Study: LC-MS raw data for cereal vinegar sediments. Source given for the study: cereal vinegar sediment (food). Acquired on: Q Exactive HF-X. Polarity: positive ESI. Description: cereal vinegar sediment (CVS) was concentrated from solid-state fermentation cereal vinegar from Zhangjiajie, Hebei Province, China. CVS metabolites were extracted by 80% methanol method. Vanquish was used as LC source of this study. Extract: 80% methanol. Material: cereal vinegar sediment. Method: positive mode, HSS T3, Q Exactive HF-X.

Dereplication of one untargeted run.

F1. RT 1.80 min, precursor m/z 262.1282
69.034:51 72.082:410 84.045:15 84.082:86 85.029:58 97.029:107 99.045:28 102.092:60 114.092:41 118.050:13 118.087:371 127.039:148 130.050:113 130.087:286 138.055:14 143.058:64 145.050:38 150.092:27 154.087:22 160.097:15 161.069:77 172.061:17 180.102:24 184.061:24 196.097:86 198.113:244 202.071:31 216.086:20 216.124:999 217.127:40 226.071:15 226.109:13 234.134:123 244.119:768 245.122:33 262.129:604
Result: Ion formula C11H20NO6+; adduct and structure open. Class: Carboxylic acids and derivatives.
Peak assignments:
- 262.129 = C11H20NO6+ (precursor)
- 244.119 = C11H18NO5+ (H2O lost)
- 234.134 = C10H20NO5+ (CO lost)
- 216.124 = C10H18NO4+ (CH2O2 lost)
- 198.113 = C10H16NO3+ (CH2O2 + H2O lost)
- 196.097 = C10H14NO3+ (CH6O3 lost)
- 130.087 = C6H12NO2+ (C5H8O4 lost)
- 130.050 = C5H8NO3+ (C6H12O3 lost)
- 127.039 = C6H7O3+ (C5H13NO3 lost)
- 118.087 = C5H12NO2+ (C6H8O4 lost)
- 114.092 = C6H12NO+ (C5H8O5 lost)
- 102.092 = C5H12NO+ (C6H8O5 lost)
- 97.029 = C5H5O2+ (C6H15NO4 lost)
- 85.029 = C4H5O2+ (C7H15NO4 lost)
- 84.082 = C5H10N+ (C6H10O6 lost)
- 72.082 = C4H10N+ (C7H10O6 lost)
- 69.034 = C4H5O+ (C7H15NO5 lost)

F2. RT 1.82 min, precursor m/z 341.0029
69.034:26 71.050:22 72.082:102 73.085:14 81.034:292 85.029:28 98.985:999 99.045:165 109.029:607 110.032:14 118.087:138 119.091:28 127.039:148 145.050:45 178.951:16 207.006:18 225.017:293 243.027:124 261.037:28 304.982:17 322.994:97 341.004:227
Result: Likely formula C6H14O12P2 ([M+H]+, ion C6H15O12P2+). Class: Organooxygen compounds.
Peak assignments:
- 341.004 = C6H15O12P2+ (precursor)
- 322.994 = C6H13O11P2+ (H2O lost)
- 243.027 = C6H12O8P+ (H3PO4 lost)
- 145.050 = C6H9O4+ (H6O8P2 lost)
- 127.039 = C6H7O3+
- 109.029 = C6H5O2+
- 99.045 = C5H7O2+
- 98.985 = H4O4P+
- 81.034 = C5H5O+
Ranked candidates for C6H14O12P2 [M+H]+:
- 1,6-di-O-phosphono-fructose, O=C(COP(=O)(O)O)C(O)C(O)C(O)COP(=O)(O)O, p=0.16
- Fosfructose, O=P(O)(O)OCC1OC(O)(COP(=O)(O)O)C(O)C1O, p=0.14
- 1D-Myo-inositol 1,3-bisphosphate, O=P(O)(O)OC1C(O)C(O)C(O)C(OP(=O)(O)O)C1O, p=0.09
- Glucose-1,6-diphosphate, O=P(O)(O)OCC1OC(OP(=O)(O)O)C(O)C(O)C1O, p=0.07
- O=P(O)(O)OCC1OC(O)C(OP(=O)(O)O)C(O)C1O (in silico), p=0.04
- something else, p=0.50

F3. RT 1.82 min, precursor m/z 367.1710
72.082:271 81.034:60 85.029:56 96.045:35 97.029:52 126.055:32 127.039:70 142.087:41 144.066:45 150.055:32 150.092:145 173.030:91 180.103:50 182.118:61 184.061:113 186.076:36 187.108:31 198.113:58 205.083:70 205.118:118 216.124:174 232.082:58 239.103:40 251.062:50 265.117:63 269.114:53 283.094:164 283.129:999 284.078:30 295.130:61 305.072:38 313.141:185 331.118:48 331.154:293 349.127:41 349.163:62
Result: Likely formula C14H26N2O9 ([M+H]+, ion C14H27N2O9+). Class: Carboxylic acids and derivatives.
Peak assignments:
- 349.163 = C14H25N2O8+ (H2O lost)
- 313.141 = C14H21N2O6+ (3 H2O lost)
- 295.130 = C14H19N2O5+ (H8O4 lost)
- 283.129 = C13H19N2O5+ (CH8O4 lost)
- 283.094 = C12H15N2O6+ (C2H12O3 lost)
- 269.114 = C12H17N2O5+ (C2H10O4 lost)
- 216.124 = C10H18NO4+ (C4H9NO5 lost)
- 205.118 = C8H17N2O4+ (C6H10O5 lost)
- 205.083 = C7H13N2O5+ (C7H14O4 lost)
- 198.113 = C10H16NO3+ (C4H11NO6 lost)
- 184.061 = C8H10NO4+ (C6H17NO5 lost)
- 182.118 = C10H16NO2+ (C4H11NO7 lost)
- 180.103 = C10H14NO2+ (C4H13NO7 lost)
- 173.030 = C3H9O8+ (C11H18N2O lost)
- 150.092 = C9H12NO+
- 144.066 = C6H10NO3+
- 142.087 = C7H12NO2+
- 127.039 = C6H7O3+
- 97.029 = C5H5O2+
- 85.029 = C4H5O2+
- 81.034 = C5H5O+
- 72.082 = C4H10N+

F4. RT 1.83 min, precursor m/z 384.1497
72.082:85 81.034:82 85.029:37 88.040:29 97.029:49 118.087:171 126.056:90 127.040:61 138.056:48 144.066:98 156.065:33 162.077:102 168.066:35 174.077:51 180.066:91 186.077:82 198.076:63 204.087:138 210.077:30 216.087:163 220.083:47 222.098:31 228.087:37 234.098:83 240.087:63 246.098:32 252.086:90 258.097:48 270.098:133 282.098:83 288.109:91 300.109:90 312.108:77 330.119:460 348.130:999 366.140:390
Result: Likely formula C14H25NO11 ([M+H]+, ion C14H26NO11+).
Peak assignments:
- 348.130 = C14H22NO9+ (2 H2O lost)
- 330.119 = C14H20NO8+ (3 H2O lost)
- 312.108 = C14H18NO7+ (H8O4 lost)
- 300.109 = C13H18NO7+ (CH8O4 lost)
- 288.109 = C12H18NO7+ (C2H8O4 lost)
- 282.098 = C13H16NO6+ (CH10O5 lost)
- 270.098 = C12H16NO6+ (C2H10O5 lost)
- 240.087 = C11H14NO5+ (C3H12O6 lost)
- 234.098 = C9H16NO6+ (C5H10O5 lost)
- 220.083 = C8H14NO6+ (C6H12O5 lost)
- 216.087 = C9H14NO5+ (C5H12O6 lost)
- 204.087 = C8H14NO5+ (C6H12O6 lost)
- 198.076 = C9H12NO4+ (C5H14O7 lost)
- 186.077 = C8H12NO4+ (C6H14O7 lost)
- 180.066 = C9H10NO3+
- 174.077 = C7H12NO4+
- 162.077 = C6H12NO4+
- 144.066 = C6H10NO3+
- 138.056 = C7H8NO2+
- 127.040 = C6H7O3+
- 126.056 = C6H8NO2+
- 118.087 = C5H12NO2+
- 97.029 = C5H5O2+
- 81.034 = C5H5O+
- 72.082 = C4H10N+

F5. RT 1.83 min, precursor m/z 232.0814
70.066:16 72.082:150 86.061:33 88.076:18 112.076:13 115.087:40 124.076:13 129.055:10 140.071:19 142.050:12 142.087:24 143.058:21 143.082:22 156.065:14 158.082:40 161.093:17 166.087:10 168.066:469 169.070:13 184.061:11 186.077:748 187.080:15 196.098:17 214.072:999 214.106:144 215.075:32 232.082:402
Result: Ion formula C9H14NO6+; adduct and structure open. Class: Carboxylic acids and derivatives.
Peak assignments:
- 232.082 = C9H14NO6+ (precursor)
- 214.072 = C9H12NO5+ (H2O lost)
- 186.077 = C8H12NO4+ (CH2O2 lost)
- 168.066 = C8H10NO3+ (CH2O2 + H2O lost)
- 72.082 = C4H10N+ (C5H4O6 lost)

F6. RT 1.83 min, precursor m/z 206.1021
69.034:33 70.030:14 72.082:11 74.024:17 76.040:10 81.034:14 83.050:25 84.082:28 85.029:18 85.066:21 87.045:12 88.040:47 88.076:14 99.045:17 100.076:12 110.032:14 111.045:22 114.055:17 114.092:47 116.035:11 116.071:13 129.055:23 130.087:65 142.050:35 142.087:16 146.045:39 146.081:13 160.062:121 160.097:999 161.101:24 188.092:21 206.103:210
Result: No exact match. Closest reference: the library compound, CC(C)C(NC(C)C(O)O)C(=O)O ([M+H]+ 192.1230), shifted by +13.9793 (+O -H2). That gives C8H15NO5 ([M+H]+). Probably CH2 oxidized to a carbonyl; the site is not known. The scaffold is a hypothesis.
Peak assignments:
- 206.103 = C8H16NO5+ (precursor)
- 188.092 = C8H14NO4+ (H2O lost)
- 160.097 = C7H14NO3+ (CH2O2 lost)
- 142.087 = C7H12NO2+ (CH2O2 + H2O lost)
- 130.087 = C6H12NO2+ (C2H4O3 lost)
- 116.071 = C5H10NO2+ (C3H6O3 lost)
- 88.040 = C3H6NO2+ (C5H10O3 lost)
- 84.082 = C5H10N+ (C3H6O5 lost)
- 72.082 = C4H10N+ (C4H6O5 lost)

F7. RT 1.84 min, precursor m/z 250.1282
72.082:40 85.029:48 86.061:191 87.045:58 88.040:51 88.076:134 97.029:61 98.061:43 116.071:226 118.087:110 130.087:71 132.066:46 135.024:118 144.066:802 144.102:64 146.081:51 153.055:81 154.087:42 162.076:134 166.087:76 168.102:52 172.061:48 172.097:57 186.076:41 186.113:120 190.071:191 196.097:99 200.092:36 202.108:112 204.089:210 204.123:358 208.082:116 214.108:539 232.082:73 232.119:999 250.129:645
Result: Ion formula C10H20NO6+; adduct and structure open.
Peak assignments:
- 250.129 = C10H20NO6+ (precursor)
- 232.119 = C10H18NO5+ (H2O lost)
- 214.108 = C10H16NO4+ (2 H2O lost)
- 208.082 = C7H14NO6+ (C3H6 lost)
- 204.123 = C9H18NO4+ (CH2O2 lost)
- 204.089 = C8H14NO5+ (C2H6O lost)
- 202.108 = C9H16NO4+ (CH4O2 lost)
- 196.097 = C10H14NO3+ (3 H2O lost)
- 190.071 = C7H12NO5+ (C3H8O lost)
- 186.113 = C9H16NO3+ (CH2O2 + H2O lost)
- 186.076 = C8H12NO4+ (C2H8O2 lost)
- 172.097 = C8H14NO3+ (C2H6O3 lost)
- 172.061 = C7H10NO4+ (C3H10O2 lost)
- 166.087 = C9H12NO2+ (CH8O4 lost)
- 162.076 = C6H12NO4+ (C4H8O2 lost)
- 154.087 = C8H12NO2+ (C2H8O4 lost)
- 153.055 = C8H9O3+ (C2H11NO3 lost)
- 146.081 = C6H12NO3+ (C4H8O3 lost)
- 144.102 = C7H14NO2+ (C3H6O4 lost)
- 144.066 = C6H10NO3+ (C4H10O3 lost)
- 132.066 = C5H10NO3+ (C5H10O3 lost)
- 130.087 = C6H12NO2+ (C4H8O4 lost)
- 118.087 = C5H12NO2+ (C5H8O4 lost)
- 116.071 = C5H10NO2+ (C5H10O4 lost)
- 98.061 = C5H8NO+ (C5H12O5 lost)
- 97.029 = C5H5O2+ (C5H15NO4 lost)
- 88.076 = C4H10NO+ (C6H10O5 lost)
- 88.040 = C3H6NO2+ (C7H14O4 lost)
- 87.045 = C4H7O2+ (C6H13NO4 lost)
- 86.061 = C4H8NO+ (C6H12O5 lost)
- 85.029 = C4H5O2+ (C6H15NO4 lost)
- 72.082 = C4H10N+ (C6H10O6 lost)

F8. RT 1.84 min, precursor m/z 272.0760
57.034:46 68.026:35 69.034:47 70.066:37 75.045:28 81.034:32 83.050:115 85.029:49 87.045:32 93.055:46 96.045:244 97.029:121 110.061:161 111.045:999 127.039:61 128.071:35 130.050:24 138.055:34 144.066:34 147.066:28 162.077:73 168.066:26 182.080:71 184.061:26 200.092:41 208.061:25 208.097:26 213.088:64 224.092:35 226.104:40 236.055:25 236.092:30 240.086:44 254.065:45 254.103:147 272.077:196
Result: Best ion formula, uncertain: C11H14NO7+.
Peak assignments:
- 272.077 = C11H14NO7+ (precursor)
- 200.092 = C9H14NO4+ (C2O3 lost)
- 127.039 = C6H7O3+ (C5H7NO4 lost)
- 111.045 = C6H7O2+ (C5H7NO5 lost)
- 110.061 = C6H8NO+ (C5H6O6 lost)
- 97.029 = C5H5O2+ (C6H9NO5 lost)
- 96.045 = C5H6NO+ (C6H8O6 lost)
- 93.055 = C3H9O3+ (C8H5NO4 lost)
- 85.029 = C4H5O2+ (C7H9NO5 lost)
- 83.050 = C5H7O+ (C6H7NO6 lost)
- 69.034 = C4H5O+
- 57.034 = C3H5O+

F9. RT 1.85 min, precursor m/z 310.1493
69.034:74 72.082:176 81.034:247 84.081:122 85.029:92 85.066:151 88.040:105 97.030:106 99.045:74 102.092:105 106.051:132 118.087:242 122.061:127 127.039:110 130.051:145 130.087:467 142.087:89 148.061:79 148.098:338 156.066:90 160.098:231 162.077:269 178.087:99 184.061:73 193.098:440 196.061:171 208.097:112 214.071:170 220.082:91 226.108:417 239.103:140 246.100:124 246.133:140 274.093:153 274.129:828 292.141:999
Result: Likely formula C12H23NO8 ([M+H]+, ion C12H24NO8+). Class: Carboxylic acids and derivatives.
Peak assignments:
- 292.141 = C12H22NO7+ (H2O lost)
- 274.129 = C12H20NO6+ (2 H2O lost)
- 226.108 = C11H16NO4+ (CH8O4 lost)
- 220.082 = C8H14NO6+ (C4H10O2 lost)
- 214.071 = C9H12NO5+ (C3H12O3 lost)
- 208.097 = C11H14NO3+ (CH10O5 lost)
- 196.061 = C9H10NO4+ (C3H14O4 lost)
- 178.087 = C10H12NO2+ (C2H12O6 lost)
- 162.077 = C6H12NO4+ (C6H12O4 lost)
- 160.098 = C7H14NO3+ (C5H10O5 lost)
- 156.066 = C7H10NO3+ (C5H14O5 lost)
- 148.098 = C6H14NO3+ (C6H10O5 lost)
- 148.061 = C5H10NO4+ (C7H14O4 lost)
- 142.087 = C7H12NO2+ (C5H12O6 lost)
- 130.087 = C6H12NO2+ (C6H12O6 lost)
- 130.051 = C5H8NO3+ (C7H16O5 lost)
- 127.039 = C6H7O3+ (C6H17NO5 lost)
- 122.061 = C7H8NO+ (C5H16O7 lost)
- 118.087 = C5H12NO2+ (C7H12O6 lost)
- 106.051 = C3H8NO3+
- 102.092 = C5H12NO+
- 99.045 = C5H7O2+
- 97.030 = C5H5O2+
- 88.040 = C3H6NO2+
- 85.066 = C5H9O+
- 85.029 = C4H5O2+
- 84.081 = C5H10N+
- 81.034 = C5H5O+
- 72.082 = C4H10N+
- 69.034 = C4H5O+

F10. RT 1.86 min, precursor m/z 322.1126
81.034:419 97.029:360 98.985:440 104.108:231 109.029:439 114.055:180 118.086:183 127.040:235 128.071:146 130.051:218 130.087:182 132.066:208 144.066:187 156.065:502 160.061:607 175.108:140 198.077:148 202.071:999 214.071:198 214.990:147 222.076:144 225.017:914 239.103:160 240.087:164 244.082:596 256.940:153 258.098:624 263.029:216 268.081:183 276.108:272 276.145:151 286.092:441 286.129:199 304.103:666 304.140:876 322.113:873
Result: Ion formula C12H20NO9+; adduct and structure open. Class: Carboxylic acids and derivatives.
Peak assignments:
- 322.113 = C12H20NO9+ (precursor)
- 286.092 = C12H16NO7+ (2 H2O lost)
- 276.108 = C11H18NO7+ (CH2O2 lost)
- 258.098 = C11H16NO6+ (CH2O2 + H2O lost)
- 244.082 = C10H14NO6+ (C2H6O3 lost)
- 240.087 = C11H14NO5+ (CH6O4 lost)
- 222.076 = C11H12NO4+ (CH8O5 lost)
- 214.071 = C9H12NO5+ (C3H8O4 lost)
- 202.071 = C8H12NO5+ (C4H8O4 lost)
- 198.077 = C9H12NO4+ (C3H8O5 lost)
- 160.061 = C6H10NO4+ (C6H10O5 lost)
- 156.065 = C7H10NO3+ (C5H10O6 lost)
- 144.066 = C6H10NO3+ (C6H10O6 lost)
- 132.066 = C5H10NO3+ (C7H10O6 lost)
- 130.087 = C6H12NO2+ (C6H8O7 lost)
- 130.051 = C5H8NO3+ (C7H12O6 lost)
- 128.071 = C6H10NO2+ (C6H10O7 lost)
- 127.040 = C6H7O3+ (C6H13NO6 lost)
- 118.086 = C5H12NO2+
- 114.055 = C5H8NO2+
- 109.029 = C6H5O2+
- 104.108 = C5H14NO+
- 97.029 = C5H5O2+
- 81.034 = C5H5O+

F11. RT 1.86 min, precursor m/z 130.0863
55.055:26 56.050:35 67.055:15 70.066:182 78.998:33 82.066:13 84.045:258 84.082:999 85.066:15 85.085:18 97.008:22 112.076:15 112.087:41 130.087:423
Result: Ion formula C6H12NO2+; adduct and structure open. Class: Carboxylic acids and derivatives. May be an in-source fragment.
Peak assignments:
- 130.087 = C6H12NO2+ (precursor)
- 84.082 = C5H10N+ (CH2O2 lost)
- 84.045 = C4H6NO+ (C2H6O lost)
- 70.066 = C4H8N+ (C2H4O2 lost)

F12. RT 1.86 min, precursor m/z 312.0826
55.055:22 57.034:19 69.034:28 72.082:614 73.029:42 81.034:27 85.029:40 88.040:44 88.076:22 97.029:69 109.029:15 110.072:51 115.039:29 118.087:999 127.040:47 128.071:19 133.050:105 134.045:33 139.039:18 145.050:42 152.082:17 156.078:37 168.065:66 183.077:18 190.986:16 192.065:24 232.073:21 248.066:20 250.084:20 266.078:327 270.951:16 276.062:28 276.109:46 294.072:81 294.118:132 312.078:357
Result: Formula only (level 4): C12H13N3O7, [M+H]+.
Peak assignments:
- 266.078 = C11H12N3O5+ (CH2O2 lost)
- 145.050 = C6H9O4+ (C6H5N3O3 lost)
- 133.050 = C5H9O4+ (C7H5N3O3 lost)
- 127.040 = C6H7O3+ (C6H7N3O4 lost)
- 110.072 = C5H8N3+
- 97.029 = C5H5O2+
- 88.040 = C3H6NO2+
- 73.029 = C3H5O2+
- 72.082 = C4H10N+

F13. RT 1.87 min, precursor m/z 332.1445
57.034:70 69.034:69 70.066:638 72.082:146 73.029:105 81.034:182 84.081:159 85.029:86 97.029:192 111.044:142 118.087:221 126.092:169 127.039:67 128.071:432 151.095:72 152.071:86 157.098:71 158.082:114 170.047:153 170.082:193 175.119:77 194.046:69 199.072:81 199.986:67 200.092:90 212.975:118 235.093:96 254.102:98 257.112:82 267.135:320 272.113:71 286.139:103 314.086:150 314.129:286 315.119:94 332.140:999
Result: No confident match or formula.

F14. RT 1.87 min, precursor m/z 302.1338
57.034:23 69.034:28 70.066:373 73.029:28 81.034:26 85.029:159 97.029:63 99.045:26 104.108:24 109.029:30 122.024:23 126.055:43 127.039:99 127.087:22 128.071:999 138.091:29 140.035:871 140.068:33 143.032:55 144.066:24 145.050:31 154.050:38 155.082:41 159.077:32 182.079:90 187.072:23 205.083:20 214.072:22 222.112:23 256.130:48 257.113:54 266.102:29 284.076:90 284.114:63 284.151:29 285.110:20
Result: Likely formula C12H19N3O6 ([M+H]+, ion C12H20N3O6+).
Peak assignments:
- 256.130 = C11H18N3O4+ (CH2O2 lost)
- 155.082 = C7H11N2O2+ (C5H9NO4 lost)
- 140.035 = C6H6NO3+ (C6H14N2O3 lost)
- 128.071 = C6H10NO2+ (C6H10N2O4 lost)
- 127.039 = C6H7O3+ (C6H13N3O3 lost)
- 126.055 = C6H8NO2+ (C6H12N2O4 lost)
- 97.029 = C5H5O2+
- 85.029 = C4H5O2+
- 70.066 = C4H8N+

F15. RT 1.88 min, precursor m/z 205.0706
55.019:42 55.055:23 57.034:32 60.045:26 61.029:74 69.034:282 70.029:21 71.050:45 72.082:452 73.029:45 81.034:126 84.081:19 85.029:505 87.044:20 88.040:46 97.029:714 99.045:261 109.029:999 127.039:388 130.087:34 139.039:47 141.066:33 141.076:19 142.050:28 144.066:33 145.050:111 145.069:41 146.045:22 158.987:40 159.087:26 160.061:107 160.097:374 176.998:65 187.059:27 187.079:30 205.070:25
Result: Ion formula C8H13O6+; adduct and structure open.
Peak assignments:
- 205.070 = C8H13O6+ (precursor)
- 145.050 = C6H9O4+ (C2H4O2 lost)
- 139.039 = C7H7O3+ (CH6O3 lost)
- 127.039 = C6H7O3+ (C2H6O3 lost)
- 109.029 = C6H5O2+ (C2H8O4 lost)
- 99.045 = C5H7O2+ (C3H6O4 lost)
- 97.029 = C5H5O2+ (C3H8O4 lost)
- 85.029 = C4H5O2+ (C4H8O4 lost)
- 81.034 = C5H5O+ (C3H8O5 lost)
- 73.029 = C3H5O2+ (C5H8O4 lost)
- 71.050 = C4H7O+ (C4H6O5 lost)
- 69.034 = C4H5O+ (C4H8O5 lost)
- 61.029 = C2H5O2+ (C6H8O4 lost)
- 55.019 = C3H3O+ (C5H10O5 lost)

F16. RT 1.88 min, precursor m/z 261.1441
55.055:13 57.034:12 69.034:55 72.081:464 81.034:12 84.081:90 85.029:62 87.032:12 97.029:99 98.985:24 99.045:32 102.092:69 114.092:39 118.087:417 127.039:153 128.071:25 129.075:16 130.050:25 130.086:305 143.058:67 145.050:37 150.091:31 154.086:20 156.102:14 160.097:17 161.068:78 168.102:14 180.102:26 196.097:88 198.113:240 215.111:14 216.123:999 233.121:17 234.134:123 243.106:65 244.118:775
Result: Ion formula C11H21N2O5+; adduct and structure open.
Peak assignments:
- 234.134 = C10H20NO5+ (HCN lost)
- 216.123 = C10H18NO4+ (CH3NO lost)
- 198.113 = C10H16NO3+ (CH5NO2 lost)
- 196.097 = C10H14NO3+ (CH7NO2 lost)
- 130.086 = C6H12NO2+ (C5H9NO3 lost)
- 127.039 = C6H7O3+ (C5H14N2O2 lost)
- 118.087 = C5H12NO2+ (C6H9NO3 lost)
- 102.092 = C5H12NO+ (C6H9NO4 lost)
- 97.029 = C5H5O2+ (C6H16N2O3 lost)
- 85.029 = C4H5O2+ (C7H16N2O3 lost)
- 84.081 = C5H10N+ (C6H11NO5 lost)
- 72.081 = C4H10N+ (C7H11NO5 lost)
- 69.034 = C4H5O+ (C7H16N2O4 lost)

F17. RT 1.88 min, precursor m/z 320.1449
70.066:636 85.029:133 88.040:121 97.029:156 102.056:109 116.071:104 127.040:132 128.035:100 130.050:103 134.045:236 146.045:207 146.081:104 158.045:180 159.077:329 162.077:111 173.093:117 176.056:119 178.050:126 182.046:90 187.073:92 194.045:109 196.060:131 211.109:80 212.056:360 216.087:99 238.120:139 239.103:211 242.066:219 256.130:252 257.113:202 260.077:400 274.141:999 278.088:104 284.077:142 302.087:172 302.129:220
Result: Likely formula C12H21N3O7 ([M+H]+, ion C12H22N3O7+). Class: Carboxylic acids and derivatives.
Peak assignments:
- 274.141 = C11H20N3O5+ (CH2O2 lost)
- 260.077 = C10H14NO7+ (C2H8N2 lost)
- 256.130 = C11H18N3O4+ (CH2O2 + H2O lost)
- 242.066 = C10H12NO6+ (C2H10N2O lost)
- 239.103 = C11H15N2O4+ (CH7NO3 lost)
- 238.120 = C11H16N3O3+ (CH6O4 lost)
- 216.087 = C9H14NO5+ (C3H8N2O2 lost)
- 212.056 = C9H10NO5+ (C3H12N2O2 lost)
- 211.109 = C10H15N2O3+ (C2H7NO4 lost)
- 196.060 = C9H10NO4+ (C3H12N2O3 lost)
- 194.045 = C9H8NO4+ (C3H14N2O3 lost)
- 178.050 = C9H8NO3+ (C3H14N2O4 lost)
- 176.056 = C6H10NO5+ (C6H12N2O2 lost)
- 173.093 = C7H13N2O3+ (C5H9NO4 lost)
- 162.077 = C6H12NO4+ (C6H10N2O3 lost)
- 159.077 = C6H11N2O3+ (C6H11NO4 lost)
- 158.045 = C6H8NO4+ (C6H14N2O3 lost)
- 146.081 = C6H12NO3+ (C6H10N2O4 lost)
- 146.045 = C5H8NO4+ (C7H14N2O3 lost)
- 134.045 = C4H8NO4+ (C8H14N2O3 lost)
- 130.050 = C5H8NO3+ (C7H14N2O4 lost)
- 128.035 = C5H6NO3+ (C7H16N2O4 lost)
- 127.040 = C6H7O3+ (C6H15N3O4 lost)
- 116.071 = C5H10NO2+
- 102.056 = C4H8NO2+
- 97.029 = C5H5O2+
- 88.040 = C3H6NO2+
- 85.029 = C4H5O2+
- 70.066 = C4H8N+

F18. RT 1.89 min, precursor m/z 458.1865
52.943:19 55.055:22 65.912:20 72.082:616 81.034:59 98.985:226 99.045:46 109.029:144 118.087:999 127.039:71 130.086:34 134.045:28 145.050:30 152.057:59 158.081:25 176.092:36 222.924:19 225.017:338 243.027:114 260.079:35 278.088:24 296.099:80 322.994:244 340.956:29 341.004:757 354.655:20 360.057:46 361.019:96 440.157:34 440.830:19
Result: Ion formula C17H32NO13+; adduct and structure open. Another ion of the same compound would help confirm this.
Peak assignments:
- 296.099 = C10H18NO9+ (C7H14O4 lost)
- 152.057 = C4H10NO5+
- 127.039 = C6H7O3+
- 118.087 = C5H12NO2+
- 109.029 = C6H5O2+
- 99.045 = C5H7O2+
- 81.034 = C5H5O+
- 72.082 = C4H10N+
